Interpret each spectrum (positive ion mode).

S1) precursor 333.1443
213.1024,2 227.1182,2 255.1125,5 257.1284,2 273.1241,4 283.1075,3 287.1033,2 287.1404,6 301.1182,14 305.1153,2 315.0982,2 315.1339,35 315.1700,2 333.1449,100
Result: Ion formula C17H21N2O5+; adduct and structure open. (p = 1.00). tR 184 s.
Assigned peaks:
213.1024 = C13H13N2O+
227.1182 = C14H15N2O+
257.1284 = C15H17N2O2+ (loss of C2H4O3)
273.1241 = C15H17N2O3+ (loss of C2H4O2)
283.1075 = C16H15N2O3+ (loss of CH6O2)
287.1033 = C15H15N2O4+ (loss of C2H6O)
287.1404 = C16H19N2O3+ (loss of CH2O2)
301.1182 = C16H17N2O4+ (loss of CH4O)
305.1153 = C15H17N2O5+ (loss of C2H4)
315.1339 = C17H19N2O4+ (loss of H2O)
333.1449 = C17H21N2O5+ (precursor)

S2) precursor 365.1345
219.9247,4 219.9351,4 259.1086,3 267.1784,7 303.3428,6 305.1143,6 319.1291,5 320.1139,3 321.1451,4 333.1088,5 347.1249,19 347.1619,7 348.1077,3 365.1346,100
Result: Ion formula C17H21N2O7+; adduct and structure open. (p = 0.92). tR 185 s.
Assigned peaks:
259.1086 = C14H15N2O3+
305.1143 = C15H17N2O5+ (loss of C2H4O2)
319.1291 = C16H19N2O5+ (loss of CH2O2)
320.1139 = C16H18NO6+ (loss of CH3NO)
321.1451 = C16H21N2O5+ (loss of CO2)
333.1088 = C16H17N2O6+ (loss of CH4O)
347.1249 = C17H19N2O6+ (loss of H2O)
348.1077 = C17H18NO7+ (loss of NH3)
365.1346 = C17H21N2O7+ (precursor)

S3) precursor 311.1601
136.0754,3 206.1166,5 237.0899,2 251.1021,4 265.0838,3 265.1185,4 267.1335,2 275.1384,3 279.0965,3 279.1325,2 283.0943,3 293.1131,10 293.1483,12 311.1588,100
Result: No confident match or formula. tR 186 s.

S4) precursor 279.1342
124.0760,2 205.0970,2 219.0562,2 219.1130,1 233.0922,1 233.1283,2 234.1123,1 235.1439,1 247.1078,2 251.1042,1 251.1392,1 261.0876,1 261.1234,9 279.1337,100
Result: Ion formula probably C14H19N2O4+. (p = 0.90). tR 188 s.
Assigned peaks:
124.0760 = C7H10NO+
205.0970 = C11H13N2O2+ (loss of C3H6O2)
219.1130 = C12H15N2O2+ (loss of C2H4O2)
233.0922 = C12H13N2O3+ (loss of C2H6O)
233.1283 = C13H17N2O2+ (loss of CH2O2)
234.1123 = C13H16NO3+ (loss of CH3NO)
247.1078 = C13H15N2O3+ (loss of CH4O)
251.1042 = C12H15N2O4+ (loss of C2H4)
251.1392 = C13H19N2O3+ (loss of CO)
261.1234 = C14H17N2O3+ (loss of H2O)
279.1337 = C14H19N2O4+ (precursor)

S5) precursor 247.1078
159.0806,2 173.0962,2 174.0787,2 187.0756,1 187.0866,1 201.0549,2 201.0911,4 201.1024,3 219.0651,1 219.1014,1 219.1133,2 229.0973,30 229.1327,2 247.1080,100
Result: Ion formula C13H15N2O3+; adduct and structure open. (p = 1.00). tR 188 s.
Assigned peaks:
159.0806 = C11H11O+ (loss of C2H4N2O2)
173.0962 = C12H13O+ (loss of CH2N2O2)
187.0756 = C12H11O2+ (loss of CH4N2O)
201.0549 = C12H9O3+ (loss of CH6N2)
201.1024 = C12H13N2O+ (loss of CH2O2)
219.1133 = C12H15N2O2+ (loss of CO)
229.0973 = C13H13N2O2+ (loss of H2O)
247.1080 = C13H15N2O3+ (precursor)

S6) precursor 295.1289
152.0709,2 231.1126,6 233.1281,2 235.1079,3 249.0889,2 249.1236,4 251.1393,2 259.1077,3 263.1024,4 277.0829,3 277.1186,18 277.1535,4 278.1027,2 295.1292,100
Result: Ion formula C14H19N2O5+; adduct and structure open. (p = 1.00). tR 191 s.
Assigned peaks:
152.0709 = C8H10NO2+
235.1079 = C12H15N2O3+ (loss of C2H4O2)
249.0889 = C12H13N2O4+ (loss of C2H6O)
249.1236 = C13H17N2O3+ (loss of CH2O2)
251.1393 = C13H19N2O3+ (loss of CO2)
259.1077 = C14H15N2O3+ (loss of 2 H2O)
263.1024 = C13H15N2O4+ (loss of CH4O)
277.1186 = C14H17N2O4+ (loss of H2O)
278.1027 = C14H16NO5+ (loss of NH3)
295.1292 = C14H19N2O5+ (precursor)

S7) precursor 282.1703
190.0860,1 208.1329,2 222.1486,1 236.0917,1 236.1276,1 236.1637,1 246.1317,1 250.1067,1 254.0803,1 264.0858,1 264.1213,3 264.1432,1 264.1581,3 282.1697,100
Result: No annotation. tR 192 s.

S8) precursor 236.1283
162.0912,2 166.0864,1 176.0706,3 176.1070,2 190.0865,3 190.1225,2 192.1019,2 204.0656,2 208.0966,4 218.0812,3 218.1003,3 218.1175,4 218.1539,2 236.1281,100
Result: Ion formula C13H18NO3+; adduct and structure open. (p = 0.97). tR 192 s.
Assigned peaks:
162.0912 = C10H12NO+ (loss of C3H6O2)
166.0864 = C9H12NO2+ (loss of C4H6O)
176.0706 = C10H10NO2+ (loss of C3H8O)
176.1070 = C11H14NO+ (loss of C2H4O2)
190.0865 = C11H12NO2+ (loss of C2H6O)
190.1225 = C12H16NO+ (loss of CH2O2)
192.1019 = C11H14NO2+ (loss of C2H4O)
218.1175 = C13H16NO2+ (loss of H2O)
236.1281 = C13H18NO3+ (precursor)

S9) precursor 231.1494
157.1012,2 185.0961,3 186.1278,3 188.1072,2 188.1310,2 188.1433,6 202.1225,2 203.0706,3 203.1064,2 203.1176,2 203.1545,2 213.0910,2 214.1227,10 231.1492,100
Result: Ion formula probably C14H19N2O+. (p = 0.84). tR 193 s.
Assigned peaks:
157.1012 = C12H13+ (loss of C2H6N2O)
185.0961 = C13H13O+ (loss of CH6N2)
186.1278 = C13H16N+ (loss of CH3NO)
188.1072 = C12H14NO+ (loss of C2H5N)
188.1310 = C12H16N2+•
188.1433 = C13H18N+ (loss of HNCO)
202.1225 = C13H16NO+ (loss of CH3N)
203.1545 = C13H19N2+ (loss of CO)
214.1227 = C14H16NO+ (loss of NH3)
231.1492 = C14H19N2O+ (precursor)

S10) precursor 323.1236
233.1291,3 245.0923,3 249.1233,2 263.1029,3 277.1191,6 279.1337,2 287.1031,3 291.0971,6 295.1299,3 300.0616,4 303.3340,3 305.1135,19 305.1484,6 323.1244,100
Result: Ion formula C15H19N2O6+; adduct and structure open. (p = 1.00). tR 193 s.
Assigned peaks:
233.1291 = C13H17N2O2+ (loss of C2H2O4)
245.0923 = C13H13N2O3+ (loss of C2H6O3)
249.1233 = C13H17N2O3+ (loss of C2H2O3)
263.1029 = C13H15N2O4+ (loss of C2H4O2)
277.1191 = C14H17N2O4+ (loss of CH2O2)
279.1337 = C14H19N2O4+ (loss of CO2)
287.1031 = C15H15N2O4+ (loss of 2 H2O)
295.1299 = C14H19N2O5+ (loss of CO)
305.1135 = C15H17N2O5+ (loss of H2O)
323.1244 = C15H19N2O6+ (precursor)

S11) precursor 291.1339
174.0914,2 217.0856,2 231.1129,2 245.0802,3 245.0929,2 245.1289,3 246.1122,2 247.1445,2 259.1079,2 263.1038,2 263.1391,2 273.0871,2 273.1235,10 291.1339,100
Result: Ion formula C15H19N2O4+; adduct and structure open. (p = 0.90). tR 194 s.
Assigned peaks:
174.0914 = C11H12NO+
231.1129 = C13H15N2O2+ (loss of C2H4O2)
245.0929 = C13H13N2O3+ (loss of C2H6O)
245.1289 = C14H17N2O2+ (loss of CH2O2)
247.1445 = C14H19N2O2+ (loss of CO2)
259.1079 = C14H15N2O3+ (loss of CH4O)
263.1038 = C13H15N2O4+ (loss of C2H4)
263.1391 = C14H19N2O3+ (loss of CO)
273.1235 = C15H17N2O3+ (loss of H2O)
291.1339 = C15H19N2O4+ (precursor)

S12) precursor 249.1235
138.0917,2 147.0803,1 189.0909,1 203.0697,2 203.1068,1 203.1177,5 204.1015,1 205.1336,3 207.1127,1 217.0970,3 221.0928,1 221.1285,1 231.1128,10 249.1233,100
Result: Ion formula C13H17N2O3+; adduct and structure open. (p = 1.00). tR 195 s.
Assigned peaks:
138.0917 = C8H12NO+
147.0803 = C10H11O+
189.0909 = C12H13O2+ (loss of CH4N2O)
203.1177 = C12H15N2O+ (loss of CH2O2)
205.1336 = C12H17N2O+ (loss of CO2)
207.1127 = C11H15N2O2+ (loss of C2H2O)
217.0970 = C12H13N2O2+ (loss of CH4O)
221.0928 = C11H13N2O3+ (loss of C2H4)
221.1285 = C12H17N2O2+ (loss of CO)
231.1128 = C13H15N2O2+ (loss of H2O)
249.1233 = C13H17N2O3+ (precursor)

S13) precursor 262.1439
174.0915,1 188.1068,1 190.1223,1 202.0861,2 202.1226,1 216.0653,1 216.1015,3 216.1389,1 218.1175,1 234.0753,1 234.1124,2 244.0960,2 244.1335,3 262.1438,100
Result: Ion formula C15H20NO3+; adduct and structure open. (p = 0.99). tR 198 s.
Assigned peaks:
174.0915 = C11H12NO+ (loss of C4H8O2)
188.1068 = C12H14NO+ (loss of C3H6O2)
202.0861 = C12H12NO2+ (loss of C3H8O)
202.1226 = C13H16NO+ (loss of C2H4O2)
216.1389 = C14H18NO+ (loss of CH2O2)
218.1175 = C13H16NO2+ (loss of C2H4O)
234.1124 = C13H16NO3+ (loss of C2H4)
244.1335 = C15H18NO2+ (loss of H2O)
262.1438 = C15H20NO3+ (precursor)

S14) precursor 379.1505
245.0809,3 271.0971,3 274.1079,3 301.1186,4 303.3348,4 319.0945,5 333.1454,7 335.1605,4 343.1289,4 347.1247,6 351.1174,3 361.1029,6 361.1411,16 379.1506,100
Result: Ion formula probably C18H23N2O7+. (p = 0.53). tR 199 s.
Assigned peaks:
245.0809 = C14H13O4+
271.0971 = C16H15O4+
274.1079 = C15H16NO4+
301.1186 = C16H17N2O4+ (loss of C2H6O3)
319.0945 = C15H15N2O6+ (loss of C3H8O)
333.1454 = C17H21N2O5+ (loss of CH2O2)
335.1605 = C17H23N2O5+ (loss of CO2)
343.1289 = C18H19N2O5+ (loss of 2 H2O)
347.1247 = C17H19N2O6+ (loss of CH4O)
361.1411 = C18H21N2O6+ (loss of H2O)
379.1506 = C18H23N2O7+ (precursor)

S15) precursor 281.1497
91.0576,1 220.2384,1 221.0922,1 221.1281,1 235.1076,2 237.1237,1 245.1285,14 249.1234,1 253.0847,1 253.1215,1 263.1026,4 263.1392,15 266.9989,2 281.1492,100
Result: Ion formula C14H21N2O4+; adduct and structure open. (p = 0.91). tR 202 s.
Assigned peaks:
221.0922 = C11H13N2O3+ (loss of C3H8O)
235.1076 = C12H15N2O3+ (loss of C2H6O)
237.1237 = C12H17N2O3+ (loss of C2H4O)
245.1285 = C14H17N2O2+ (loss of 2 H2O)
249.1234 = C13H17N2O3+ (loss of CH4O)
263.1392 = C14H19N2O3+ (loss of H2O)
281.1492 = C14H21N2O4+ (precursor)

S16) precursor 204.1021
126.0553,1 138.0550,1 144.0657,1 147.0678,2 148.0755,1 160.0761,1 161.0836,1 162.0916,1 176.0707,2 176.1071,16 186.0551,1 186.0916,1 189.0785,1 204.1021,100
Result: Ion formula C12H14NO2+; adduct and structure open. (p = 1.00). tR 208 s.
Assigned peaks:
126.0553 = C6H8NO2+ (loss of C6H6)
138.0550 = C7H8NO2+ (loss of C5H6)
147.0678 = C9H9NO+•
148.0755 = C9H10NO+ (loss of C3H4O)
162.0916 = C10H12NO+ (loss of C2H2O)
176.0707 = C10H10NO2+ (loss of C2H4)
176.1071 = C11H14NO+ (loss of CO)
204.1021 = C12H14NO2+ (precursor)

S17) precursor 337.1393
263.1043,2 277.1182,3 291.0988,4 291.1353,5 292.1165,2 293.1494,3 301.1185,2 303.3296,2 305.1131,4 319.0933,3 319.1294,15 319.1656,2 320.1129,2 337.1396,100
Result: Ion formula probably C16H21N2O6+. (p = 0.85). tR 208 s.
Assigned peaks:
263.1043 = C13H15N2O4+ (loss of C3H6O2)
277.1182 = C14H17N2O4+ (loss of C2H4O2)
291.0988 = C14H15N2O5+ (loss of C2H6O)
291.1353 = C15H19N2O4+ (loss of CH2O2)
293.1494 = C15H21N2O4+ (loss of CO2)
301.1185 = C16H17N2O4+ (loss of 2 H2O)
305.1131 = C15H17N2O5+ (loss of CH4O)
319.1294 = C16H19N2O5+ (loss of H2O)
320.1129 = C16H18NO6+ (loss of NH3)
337.1396 = C16H21N2O6+ (precursor)

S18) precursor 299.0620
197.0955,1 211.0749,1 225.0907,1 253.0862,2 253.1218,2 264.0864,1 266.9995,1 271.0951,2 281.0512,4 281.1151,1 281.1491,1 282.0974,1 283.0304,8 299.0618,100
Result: Not annotated. tR 210 s.

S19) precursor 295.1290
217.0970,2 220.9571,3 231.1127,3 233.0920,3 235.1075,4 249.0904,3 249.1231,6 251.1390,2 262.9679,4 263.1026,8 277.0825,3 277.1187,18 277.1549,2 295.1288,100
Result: Ion formula C14H19N2O5+; adduct and structure open. (p = 0.95). tR 221 s.
Assigned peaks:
217.0970 = C12H13N2O2+ (loss of C2H6O3)
231.1127 = C13H15N2O2+ (loss of CH2O2 + H2O)
233.0920 = C12H13N2O3+ (loss of C2H6O2)
235.1075 = C12H15N2O3+ (loss of C2H4O2)
249.1231 = C13H17N2O3+ (loss of CH2O2)
251.1390 = C13H19N2O3+ (loss of CO2)
263.1026 = C13H15N2O4+ (loss of CH4O)
277.1187 = C14H17N2O4+ (loss of H2O)
295.1288 = C14H19N2O5+ (precursor)

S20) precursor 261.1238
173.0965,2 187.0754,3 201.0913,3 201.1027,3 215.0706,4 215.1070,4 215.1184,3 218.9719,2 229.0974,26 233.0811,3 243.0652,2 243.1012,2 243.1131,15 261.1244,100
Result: Ion formula C14H17N2O3+; adduct and structure open. (p = 0.99). tR 221 s.
Assigned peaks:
173.0965 = C12H13O+ (loss of C2H4N2O2)
187.0754 = C12H11O2+ (loss of C2H6N2O)
201.0913 = C13H13O2+ (loss of CH4N2O)
201.1027 = C12H13N2O+ (loss of C2H4O2)
215.0706 = C13H11O3+ (loss of CH6N2)
215.1184 = C13H15N2O+ (loss of CH2O2)
229.0974 = C13H13N2O2+ (loss of CH4O)
243.1131 = C14H15N2O2+ (loss of H2O)
261.1244 = C14H17N2O3+ (precursor)

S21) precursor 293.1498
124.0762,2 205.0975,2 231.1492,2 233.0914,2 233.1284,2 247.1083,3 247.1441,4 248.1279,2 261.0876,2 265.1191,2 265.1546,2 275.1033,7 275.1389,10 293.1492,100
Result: Ion formula C15H21N2O4+; adduct and structure open. (p = 0.98). tR 223 s.
Assigned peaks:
124.0762 = C7H10NO+
205.0975 = C11H13N2O2+ (loss of C4H8O2)
231.1492 = C14H19N2O+ (loss of CH2O3)
233.1284 = C13H17N2O2+ (loss of C2H4O2)
247.1083 = C13H15N2O3+ (loss of C2H6O)
247.1441 = C14H19N2O2+ (loss of CH2O2)
248.1279 = C14H18NO3+ (loss of CH3NO)
265.1191 = C13H17N2O4+ (loss of C2H4)
265.1546 = C14H21N2O3+ (loss of CO)
275.1389 = C15H19N2O3+ (loss of H2O)
293.1492 = C15H21N2O4+ (precursor)

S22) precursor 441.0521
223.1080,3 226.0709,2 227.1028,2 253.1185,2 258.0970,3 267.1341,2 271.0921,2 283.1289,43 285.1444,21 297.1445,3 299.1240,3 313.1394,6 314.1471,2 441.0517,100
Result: No confident match or formula. tR 225 s.

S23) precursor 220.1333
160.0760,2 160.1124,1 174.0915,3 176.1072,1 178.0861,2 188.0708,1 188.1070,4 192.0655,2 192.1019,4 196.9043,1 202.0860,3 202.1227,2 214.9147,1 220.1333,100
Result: Ion formula C13H18NO2+; adduct and structure open. (p = 0.95). tR 227 s.
Assigned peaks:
160.0760 = C10H10NO+ (loss of C3H8O)
160.1124 = C11H14N+ (loss of C2H4O2)
174.0915 = C11H12NO+ (loss of C2H6O)
176.1072 = C11H14NO+ (loss of C2H4O)
178.0861 = C10H12NO2+ (loss of C3H6)
188.1070 = C12H14NO+ (loss of CH4O)
192.1019 = C11H14NO2+ (loss of C2H4)
202.1227 = C13H16NO+ (loss of H2O)
220.1333 = C13H18NO2+ (precursor)

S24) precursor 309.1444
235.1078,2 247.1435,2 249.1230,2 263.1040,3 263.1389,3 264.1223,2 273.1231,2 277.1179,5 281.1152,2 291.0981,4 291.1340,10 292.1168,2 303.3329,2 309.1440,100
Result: Ion formula C15H21N2O5+; adduct and structure open. (p = 0.99). tR 229 s.
Assigned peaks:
235.1078 = C12H15N2O3+ (loss of C3H6O2)
263.1040 = C13H15N2O4+ (loss of C2H6O)
263.1389 = C14H19N2O3+ (loss of CH2O2)
273.1231 = C15H17N2O3+ (loss of 2 H2O)
281.1152 = C13H17N2O5+ (loss of C2H4)
291.1340 = C15H19N2O4+ (loss of H2O)
309.1440 = C15H21N2O5+ (precursor)

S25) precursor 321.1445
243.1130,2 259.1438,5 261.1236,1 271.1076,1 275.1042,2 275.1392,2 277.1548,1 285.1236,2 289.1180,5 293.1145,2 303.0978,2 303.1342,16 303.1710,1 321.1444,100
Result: Ion formula C16H21N2O5+; adduct and structure open. (p = 1.00). tR 241 s.
Assigned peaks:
243.1130 = C14H15N2O2+ (loss of C2H6O3)
261.1236 = C14H17N2O3+ (loss of C2H4O2)
271.1076 = C15H15N2O3+ (loss of CH6O2)
275.1042 = C14H15N2O4+ (loss of C2H6O)
275.1392 = C15H19N2O3+ (loss of CH2O2)
277.1548 = C15H21N2O3+ (loss of CO2)
285.1236 = C16H17N2O3+ (loss of 2 H2O)
289.1180 = C15H17N2O4+ (loss of CH4O)
293.1145 = C14H17N2O5+ (loss of C2H4)
303.1342 = C16H19N2O4+ (loss of H2O)
321.1444 = C16H21N2O5+ (precursor)

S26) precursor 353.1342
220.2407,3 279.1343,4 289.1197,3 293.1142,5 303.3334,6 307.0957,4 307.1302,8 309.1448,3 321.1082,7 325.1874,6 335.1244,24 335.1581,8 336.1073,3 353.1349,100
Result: Ion formula C16H21N2O7+; adduct and structure open. (p = 0.91). tR 243 s.
Assigned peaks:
279.1343 = C14H19N2O4+ (loss of C2H2O3)
289.1197 = C15H17N2O4+ (loss of CH2O2 + H2O)
293.1142 = C14H17N2O5+ (loss of C2H4O2)
307.1302 = C15H19N2O5+ (loss of CH2O2)
309.1448 = C15H21N2O5+ (loss of CO2)
321.1082 = C15H17N2O6+ (loss of CH4O)
335.1244 = C16H19N2O6+ (loss of H2O)
353.1349 = C16H21N2O7+ (precursor)

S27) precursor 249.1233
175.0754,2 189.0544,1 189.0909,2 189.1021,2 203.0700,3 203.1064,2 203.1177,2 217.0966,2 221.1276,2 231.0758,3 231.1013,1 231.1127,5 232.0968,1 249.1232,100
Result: Ion formula C13H17N2O3+; adduct and structure open. (p = 0.99). tR 243 s.
Assigned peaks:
175.0754 = C11H11O2+ (loss of C2H6N2O)
189.0544 = C11H9O3+ (loss of C2H8N2)
189.0909 = C12H13O2+ (loss of CH4N2O)
189.1021 = C11H13N2O+ (loss of C2H4O2)
203.1177 = C12H15N2O+ (loss of CH2O2)
231.1127 = C13H15N2O2+ (loss of H2O)
232.0968 = C13H14NO3+ (loss of NH3)
249.1232 = C13H17N2O3+ (precursor)

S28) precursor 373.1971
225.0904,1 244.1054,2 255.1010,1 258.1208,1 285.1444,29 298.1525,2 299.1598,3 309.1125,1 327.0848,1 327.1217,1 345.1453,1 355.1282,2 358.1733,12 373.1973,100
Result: Likely formula C17H28N2O7 ([M+H]+, ion C17H29N2O7+). (p = 0.90). tR 245 s.
Assigned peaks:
285.1444 = C13H21N2O5+ (loss of C4H8O2)
358.1733 = C16H26N2O7+•
373.1973 = C17H29N2O7+ (precursor)

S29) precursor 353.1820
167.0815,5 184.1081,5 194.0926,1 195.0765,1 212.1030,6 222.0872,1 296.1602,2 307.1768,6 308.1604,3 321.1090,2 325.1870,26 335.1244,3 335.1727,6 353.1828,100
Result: Ion formula C16H25N4O5+; adduct and structure open. (p = 1.00). tR 254 s.
Assigned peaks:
167.0815 = C8H11N2O2+
184.1081 = C8H14N3O2+
194.0926 = C9H12N3O2+
195.0765 = C9H11N2O3+
212.1030 = C9H14N3O3+
222.0872 = C10H12N3O3+
307.1768 = C15H23N4O3+ (loss of CH2O2)
308.1604 = C15H22N3O4+ (loss of CH3NO)
325.1870 = C15H25N4O4+ (loss of CO)
335.1727 = C16H23N4O4+ (loss of H2O)
353.1828 = C16H25N4O5+ (precursor)

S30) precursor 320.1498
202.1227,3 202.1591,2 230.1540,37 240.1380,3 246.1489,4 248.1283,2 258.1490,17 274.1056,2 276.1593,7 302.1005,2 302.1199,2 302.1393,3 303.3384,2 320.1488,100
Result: Likely formula C17H21NO5 ([M+H]+, ion C17H22NO5+). (p = 0.86). tR 258 s.
Assigned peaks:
202.1227 = C13H16NO+
202.1591 = C14H20N+
230.1540 = C15H20NO+ (loss of C2H2O4)
246.1489 = C15H20NO2+ (loss of C2H2O3)
248.1283 = C14H18NO3+ (loss of C3H4O2)
258.1490 = C16H20NO2+ (loss of CH2O3)
276.1593 = C16H22NO3+ (loss of CO2)
302.1393 = C17H20NO4+ (loss of H2O)
320.1488 = C17H22NO5+ (precursor)

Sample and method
Listed for the study as a whole: Synechococcus, environmental samples
Mass spectrometer: Orbitrap QExactive HF
Study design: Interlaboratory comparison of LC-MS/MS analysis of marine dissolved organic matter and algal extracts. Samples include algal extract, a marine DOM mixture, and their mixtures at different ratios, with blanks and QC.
Preparation in this study: Solid-phase extracted DOM and algal extracts, reversed-phase LC, Orbitrap Q Exactive HF, positive mode MS2.
Material: marine DOM
Data set: DOM Interlab-LCMS 2021 - lab15
Tags: DOM, Interlab Study
Accession: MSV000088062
